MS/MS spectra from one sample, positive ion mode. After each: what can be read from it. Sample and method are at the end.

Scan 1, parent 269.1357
# ++++ (50-100%)
269.1356 [C12H22NaO5+ precursor]
# ++ (5-20%)
211.0940 [C9H16NaO4+ loss of C3H6O]
# + (0-5%)
153.0524 [C6H10NaO3+ loss of C6H12O2]	155.0677	177.0887 [C9H14NaO2+ loss of C3H8O3]	181.0838 [C8H14NaO3+ loss of C4H8O2]	195.0992 [C9H16NaO3+ loss of C3H6O2]	205.0855	207.1001 [C10H16NaO3+ loss of C2H6O2]	251.0866	251.1240
Annotation?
Ion C12H22NaO5+, likely [M+Na]+ of C12H22O5; structure open. Elutes at 2.9 min.

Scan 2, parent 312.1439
# ++++ (50-100%)
266.1385 [C14H20NO4+ loss of CH2O2]	312.1439 [C15H22NO6+ precursor]
# +++ (20-50%)
161.0960 [C11H13O+ loss of C4H9NO5]	248.1279 [C14H18NO3+ loss of CH2O2 + H2O]
# ++ (5-20%)
80.0500 [C5H6N+]	88.0398 [C3H6NO2+]	95.0860 [C7H11+]	119.0857 [C9H11+ loss of C6H11NO6]	126.0550 [C6H8NO2+ loss of C9H14O4]	133.1012 [C10H13+ loss of C5H9NO6]	152.0705 [C8H10NO2+ loss of C7H12O4]	175.1117 [C12H15O+ loss of C3H7NO5]	191.1065 [C12H15O2+ loss of C3H7NO4]	193.1223 [C12H17O2+ loss of C3H5NO4]	198.0761 [C9H12NO4+ loss of C6H10O2]	202.1225 [C13H16NO+ loss of C2H6O5]	203.1066 [C13H15O2+ loss of C2H7NO4]	220.1331 [C13H18NO2+ loss of C2H4O4]	230.1174 [C14H16NO2+ loss of CH6O4]	294.1331
# + (0-5%)
157.1012 [C12H13+ loss of C3H9NO6]	174.1276 [C12H16N+ loss of C3H6O6]
What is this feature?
Putatively 3-Pyrrolidineacetic acid, 2-carboxy-4-[(1Z,3E,5R)-5-carboxy-1-methyl-1,3-hexadien-1-yl]-, (2S,3S,4S)- (C15H21NO6, [M+H]+): C1(C(C)=CC=CC(C)C(=O)O)CNC(C(=O)O)C1CC(=O)O Regioisomers cannot be ruled out by MS2. Elutes at 3.0 min.

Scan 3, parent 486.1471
# ++++ (50-100%)
122.0714 [C6H8N3+]	486.1468 [C20H21FN9O3S+ precursor]
# +++ (20-50%)
315.0939
# ++ (5-20%)
81.0454	110.0717	115.0215 [C5H7OS+]	123.0793	124.0872 [C6H10N3+]	139.0978 [C6H11N4+]	167.0928 [C7H11N4O+]	253.1117 [C11H17N4OS+]	281.1063	327.1132
# + (0-5%)
137.0821 [C6H9N4+]	149.0821	156.0587	174.1025	191.1290	219.1233	221.1393
What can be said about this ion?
Best formula C20H20FN9O3S as [M+H]+; not identified further. Elutes at 3.0 min.

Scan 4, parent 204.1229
# ++++ (50-100%)
109.0651 [C7H9O+ loss of C2H9NO3]	169.0859 [C9H13O3+ loss of H2O + NH3]
# +++ (20-50%)
123.0806
# ++ (5-20%)
81.0704 [C6H9+ loss of C3H9NO4]	111.0443 [C6H7O2+ loss of C3H11NO2]	127.0755 [C7H11O2+ loss of C2H7NO2]	141.0909 [C8H13O2+ loss of CH5NO2]
# + (0-5%)
79.0549	151.0751	187.0963
What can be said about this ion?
The ion is C9H18NO4+. Elutes at 3.1 min.

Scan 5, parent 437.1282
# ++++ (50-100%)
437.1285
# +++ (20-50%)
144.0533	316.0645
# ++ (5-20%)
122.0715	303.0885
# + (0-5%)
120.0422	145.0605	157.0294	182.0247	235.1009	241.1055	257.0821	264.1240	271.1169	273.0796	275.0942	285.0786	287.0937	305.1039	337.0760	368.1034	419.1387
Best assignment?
Unassigned. Elutes at 3.1 min.

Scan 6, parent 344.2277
# ++++ (50-100%)
89.0602 [C4H9O2+]	133.0860 [C6H13O3+]
# +++ (20-50%)
114.0916	327.2000
# ++ (5-20%)
131.1181	177.1121 [C8H17O4+ loss of C6H17NO4]	227.1754	244.2021	326.2436
# + (0-5%)
87.0445	221.1382	239.1485	283.1751	309.0966	309.1321
Best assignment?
The ion is C14H34NO8+. Elutes at 3.3 min.

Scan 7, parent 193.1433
# ++++ (50-100%)
117.0913 [C6H13O2+ loss of C3H8O2]
# ++ (5-20%)
91.0546 [C7H7+ loss of C2H14O4]	99.0809 [C6H11O+ loss of C3H10O3]	105.0703 [C8H9+ loss of CH12O4]	107.0857 [C8H11+ loss of CH10O4]	119.0859	123.0806	133.1012	135.0801	147.0805	147.1167	151.0754	151.1117	175.0751	175.1118
# + (0-5%)
81.0705 [C6H9+ loss of C3H12O4]	93.0703 [C7H9+ loss of C2H12O4]	107.9602	133.0650	151.0867	175.0876	175.1338
Which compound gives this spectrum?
Ion C9H21O4+, likely [M+H]+ of C9H20O4; structure open. Elutes at 3.3 min.

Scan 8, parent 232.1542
# ++++ (50-100%)
139.0754 [C8H11O2+ loss of C3H11NO2]
# +++ (20-50%)
97.0652 [C6H9O+ loss of C5H13NO3]	109.1015 [C8H13+ loss of C3H9NO4]	111.0807 [C7H11O+ loss of C4H11NO3]	123.0806	137.0961	197.1172 [C11H17O3+ loss of H2O + NH3]
# ++ (5-20%)
95.0860 [C7H11+ loss of C4H11NO4]	99.0445 [C5H7O2+ loss of C6H15NO2]	151.1118 [C10H15O+ loss of CH7NO3]	179.1066 [C11H15O2+ loss of 2 H2O + NH3]
# + (0-5%)
101.0601	141.0911	151.0754 [C9H11O2+ loss of C2H11NO2]	169.1223 [C10H17O2+ loss of CH5NO2]	197.0808	215.1276
Identity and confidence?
The ion is C11H22NO4+. Elutes at 3.3 min.

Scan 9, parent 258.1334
# ++++ (50-100%)
177.0909 [C11H13O2+ loss of CH7NO3]	205.0858 [C12H13O3+ loss of 2 H2O + NH3]
# +++ (20-50%)
159.0804 [C11H11O+ loss of CH9NO4]	187.0753 [C12H11O2+ loss of H9NO3]	223.0964 [C12H15O4+ loss of H2O + NH3]
# ++ (5-20%)
117.0701 [C9H9+ loss of C3H11NO5]	119.0857 [C9H11+ loss of C3H9NO5]	131.0856 [C10H11+ loss of C2H9NO5]	145.0647 [C10H9O+ loss of C2H11NO4]	149.0961 [C10H13O+ loss of C2H7NO4]	161.0597 [C10H9O2+ loss of C2H11NO3]	161.0960 [C11H13O+ loss of CH7NO4]	163.0752 [C10H11O2+ loss of C2H9NO3]	179.1066 [C11H15O2+ loss of CH5NO3]	241.1069 [C12H17O5+ loss of NH3]
# + (0-5%)
85.0289	91.0547 [C7H7+ loss of C5H13NO5]	105.0703	133.0648	133.1013	135.0804	195.1016
What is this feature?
Ion C12H20NO5+, likely [M+NH4]+ of C12H16O5; structure open. Elutes at 3.4 min.

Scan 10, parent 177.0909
# ++++ (50-100%)
117.0701 [C9H9+ loss of C2H4O2]	131.0856 [C10H11+ loss of CH2O2]	177.0903 [C11H13O2+ precursor]
# +++ (20-50%)
149.0961 [C10H13O+ loss of CO]	159.0805 [C11H11O+ loss of H2O]
# ++ (5-20%)
91.0548 [C7H7+ loss of C4H6O2]	93.0702 [C7H9+ loss of C4H4O2]	107.0855 [C8H11+ loss of C3H2O2]	125.0545	128.9509	131.0013	135.0803 [C9H11O+ loss of C2H2O]	135.9454	146.9611	149.0122	159.1163
# + (0-5%)
79.0546 [C6H7+ loss of C5H6O2]	95.0493 [C6H7O+ loss of C5H6O]	105.0699 [C8H9+ loss of C3H4O2]	115.0542 [C9H7+ loss of C2H6O2]	121.1009	167.0223
What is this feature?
The ion is C11H13O2+. Elutes at 3.4 min.

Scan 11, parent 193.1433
# ++++ (50-100%)
117.0912 [C6H13O2+ loss of C3H8O2]
# ++ (5-20%)
91.0547 [C7H7+ loss of C2H14O4]	93.0705 [C7H9+ loss of C2H12O4]	95.0497 [C6H7O+ loss of C3H14O3]	99.0810 [C6H11O+ loss of C3H10O3]	105.0702 [C8H9+ loss of CH12O4]	107.0859 [C8H11+ loss of CH10O4]	107.9600	119.0856	123.0808	133.0648	133.1013	135.0804	147.0807	147.1165	148.0758	151.0752	151.0867	151.1117	175.0749	175.1117	193.1425 [C9H21O4+ precursor]
Identity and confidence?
Ion C9H21O4+, likely [M+H]+ of C9H20O4; structure open. Elutes at 3.4 min.

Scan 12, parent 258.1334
# ++++ (50-100%)
177.0909 [C11H13O2+ loss of CH7NO3]	205.0858 [C12H13O3+ loss of 2 H2O + NH3]
# +++ (20-50%)
159.0804 [C11H11O+ loss of CH9NO4]	187.0752 [C12H11O2+ loss of H9NO3]	223.0963 [C12H15O4+ loss of H2O + NH3]
# ++ (5-20%)
117.0701 [C9H9+ loss of C3H11NO5]	119.0857 [C9H11+ loss of C3H9NO5]	131.0855 [C10H11+ loss of C2H9NO5]	145.0647 [C10H9O+ loss of C2H11NO4]	149.0961 [C10H13O+ loss of C2H7NO4]	161.0596 [C10H9O2+ loss of C2H11NO3]	161.0959 [C11H13O+ loss of CH7NO4]	163.0752 [C10H11O2+ loss of C2H9NO3]	179.1065 [C11H15O2+ loss of CH5NO3]	241.1069 [C12H17O5+ loss of NH3]
# + (0-5%)
85.0289 [C4H5O2+ loss of C8H15NO3]	91.0547	105.0702	133.0647	133.1012	135.0805	195.1014
What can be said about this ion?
Ion C12H20NO5+, likely [M+NH4]+ of C12H16O5; structure open. Elutes at 3.5 min.

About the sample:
Source given for the study: environmental samples
MS platform: Q Exactive
Method: positive mode
Study: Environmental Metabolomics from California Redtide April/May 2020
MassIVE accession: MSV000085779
